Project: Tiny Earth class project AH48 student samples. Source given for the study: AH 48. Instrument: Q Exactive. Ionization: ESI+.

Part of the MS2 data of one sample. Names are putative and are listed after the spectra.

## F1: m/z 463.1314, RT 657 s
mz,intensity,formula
299.062,100,C16H9F2N2O2+
223.064,97,
225.043,71,
281.052,29,C16H7F2N2O+
167.056,26,
91.058,23,C4H11S+
73.047,20,
355.071,20,
149.045,18,
285.010,17,
227.023,15,
297.082,11,C20H10FN2+
283.031,9,
359.030,4,C17H9F2N2O3S+
## F2: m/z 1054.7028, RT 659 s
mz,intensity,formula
86.097,100,C5H12N+
370.260,37,
227.176,25,C12H23N2O2+
199.181,25,C11H23N2O+
102.055,24,C4H8NO2+
84.045,18,C4H6NO+
240.233,11,C15H30NO+
201.124,11,C9H17N2O3+
72.081,11,C4H10N+
342.265,8,
185.165,7,C10H21N2O+
130.050,6,C5H8NO3+
328.189,6,
213.161,5,C11H21N2O2+
## F3: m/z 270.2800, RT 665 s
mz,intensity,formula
270.280,100,C17H36NO+ precursor
158.154,25,C9H20NO+
71.086,15,C5H11+
57.071,12,C4H9+
163.116,3,
84.021,2,
100.031,2,
60.045,2,C2H6NO+
## F4: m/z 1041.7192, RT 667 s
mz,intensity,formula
86.097,100,C5H12N+
227.175,21,C12H23N2O2+
354.264,20,
199.181,17,C11H23N2O+
102.055,16,C4H8NO2+
72.081,14,C4H10N+
201.124,12,C9H17N2O3+
185.165,8,C10H21N2O+
84.045,8,C4H6NO+
340.249,7,
328.188,6,
213.160,6,C11H21N2O2+
441.271,6,
229.119,5,
## F5: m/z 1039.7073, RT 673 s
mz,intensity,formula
86.097,100,C5H12N+
199.181,23,C11H23N2O+
227.176,18,C12H23N2O2+
201.124,15,C9H17N2O3+
84.045,13,C4H6NO+
102.055,12,C4H8NO2+
72.081,10,C4H10N+
354.265,8,
328.188,6,
338.234,5,
229.119,5,
355.268,5,C13H35N6O5+
185.165,5,C10H21N2O+
87.100,5,
## F6: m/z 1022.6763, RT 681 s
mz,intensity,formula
86.097,100,C5H12N+
199.181,28,C11H23N2O+
72.081,28,C4H10N+
201.124,22,C9H17N2O3+
227.176,20,C12H23N2O2+
84.045,20,C4H6NO+
102.055,12,C4H8NO2+
185.165,11,C10H21N2O+
229.119,8,C10H17N2O4+
328.187,7,
130.050,7,C5H8NO3+
370.260,7,
352.249,7,
183.113,6,C9H15N2O2+
## F7: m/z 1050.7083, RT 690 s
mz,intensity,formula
86.097,100,C5H12N+
199.181,25,C11H23N2O+
84.045,18,C4H6NO+
201.124,18,C9H17N2O3+
227.176,17,C12H23N2O2+
102.055,12,C4H8NO2+
72.081,11,C4H10N+
229.119,6,
185.165,6,C10H21N2O+
130.050,6,C5H8NO3+
366.265,6,
384.275,5,
328.188,5,
183.113,5,C9H15N2O2+
## F8: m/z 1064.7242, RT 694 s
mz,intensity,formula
86.097,100,C5H12N+
199.181,25,C11H23N2O+
227.176,20,C12H23N2O2+
84.045,18,C4H6NO+
201.124,18,C9H17N2O3+
102.055,12,C4H8NO2+
72.081,11,
229.119,8,C10H17N2O4+
380.280,7,
130.050,6,C5H8NO3+
328.188,6,
185.165,6,C10H21N2O+
398.290,5,
183.113,5,C9H15N2O2+
## F9: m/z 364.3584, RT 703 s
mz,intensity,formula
364.358,100,C24H46NO+ precursor
83.086,22,C6H11+
100.112,13,C6H14N+
97.101,9,C7H13+
69.070,7,C5H9+
57.070,6,C4H9+
135.117,5,C10H15+
114.092,5,C6H12NO+
111.117,5,C8H15+
55.055,5,C4H7+
107.086,4,C8H11+
95.086,4,C7H11+
97.065,4,C6H9O+
81.070,4,C6H9+
## F10: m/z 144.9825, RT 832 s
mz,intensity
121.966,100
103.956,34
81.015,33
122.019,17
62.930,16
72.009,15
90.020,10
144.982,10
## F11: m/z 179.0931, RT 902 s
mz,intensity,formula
137.082,100,C6H9N4+ loss of C2H2O
95.061,22,C5H7N2+ loss of C3H4N2O
179.093,17,C8H11N4O+ precursor
120.056,6,C6H6N3+ loss of C2H5NO
69.045,6,C3H5N2+
## F12: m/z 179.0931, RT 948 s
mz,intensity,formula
137.083,100,C6H9N4+ loss of C2H2O
95.061,22,C5H7N2+ loss of C3H4N2O
179.093,17,C8H11N4O+ precursor
68.050,4,C4H6N+
120.056,4,C6H6N3+ loss of C2H5NO

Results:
F1 (463.1314): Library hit: CC1CN(c2ccc(OC(F)(F)F)cc2)CC(C)N1S(=O)(=O)c1cccc2c1CC(C(=O)O)C2; C23H25F3N2O5S; [M+H-2H2O]+.
F2 (1054.7028): Ion formula C53H96N7O14+; adduct and structure open. Class: Carboxylic acids and derivatives.
F3 (270.2800): C17H36NO+; most likely C17H35NO as [M+H]+. No structure assigned.
Structure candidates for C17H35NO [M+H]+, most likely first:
N,N-bis(2-ethylhexyl)formamide, CCCCC(CC)CN(C=O)CC(CC)CCCC, p=0.28
N,N-dioctylformamide, CCCCCCCCN(C=O)CCCCCCCC, p=0.06
N-octylnonanamide, CCCCCCCCNC(=O)CCCCCCCC, p=0.04
none of these, p=0.62
F4 (1041.7192): Ion formula C52H97N8O13+; adduct and structure open. This ion alone may not settle the call.
F5 (1039.7073): [M+NH4]+ of C52H91N7O13: Surfactin B, CC(C)CCCCCCCCC1CC(=O)NC(CCC(=O)O)C(=O)NC(CC(C)C)C(=O)NC(CC(C)C)C(=O)NC(C(C)C)C(=O)NC(CC(=O)O)C(=O)NC(CC(C)C)C(=O)NC(CC(C)C)C(=O)O1, or an isomer much like it. Class: Peptidomimetics.
Structure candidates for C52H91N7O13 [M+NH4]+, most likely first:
Surfactin B, CC(C)CCCCCCCCC1CC(=O)NC(CCC(=O)O)C(=O)NC(CC(C)C)C(=O)NC(CC(C)C)C(=O)NC(C(C)C)C(=O)NC(CC(=O)O)C(=O)NC(CC(C)C)C(=O)NC(CC(C)C)C(=O)O1, p=0.17
Surfactin, CCCCCCCCCCCC1CC(=O)NC(CCC(=O)O)C(=O)NC(CC(C)C)C(=O)NC(CC(C)C)C(=O)NC(C(C)C)C(=O)NC(CC(=O)O)C(=O)NC(CC(C)C)C(=O)NC(CC(C)C)C(=O)O1, p=0.09
CCC(C)C1NC(=O)C(CC(C)C)NC(=O)C(CC(=O)O)NC(=O)C(C(C)C)NC(=O)C(CC(C)C)NC(=O)C(CC(C)C)NC(=O)C(CCC(=O)O)NC(=O)CC(CCCCCCCCC(C)C)OC1=O, p=0.06
CCC(C)CCCCCCCC1CC(=O)NC(CCC(=O)O)C(=O)NC(CC(C)C)C(=O)NC(CC(C)C)C(=O)NC(C(C)C)C(=O)NC(CC(=O)O)C(=O)NC(CC(C)C)C(=O)NC(CC(C)C)C(=O)O1, p=0.04
none of these, p=0.64
F6 (1022.6763): Ion formula C52H92N7O13+; adduct and structure open. Class: Peptidomimetics.
F7 (1050.7083): Ion formula C54H96N7O13+; adduct and structure open. Class: Peptidomimetics.
F8 (1064.7242): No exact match. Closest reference: Surfactin B, CC(C)CCCCCCCCC1CC(=O)NC(CCC(=O)O)C(=O)NC(CC(C)C)C(=O)NC(CC(C)C)C(=O)NC(C(C)C)C(=O)NC(CC(=O)O)C(=O)NC(CC(C)C)C(=O)NC(CC(C)C)C(=O)O1 ([M+H]+ 1022.6748), shifted by +42.0470 (+C3H6). Likely C55H97N7O13, observed as [M+H]+. Suggests C3H6 more (longer chain).
F9 (364.3584): C24H46NO+; most likely C24H45NO as [M+H]+. No structure assigned.
F10 (144.9825): Unassigned.
F11 (179.0931): Ion formula C8H11N4O+; adduct and structure open.
F12 (179.0931): Ion formula C8H11N4O+; adduct and structure open.
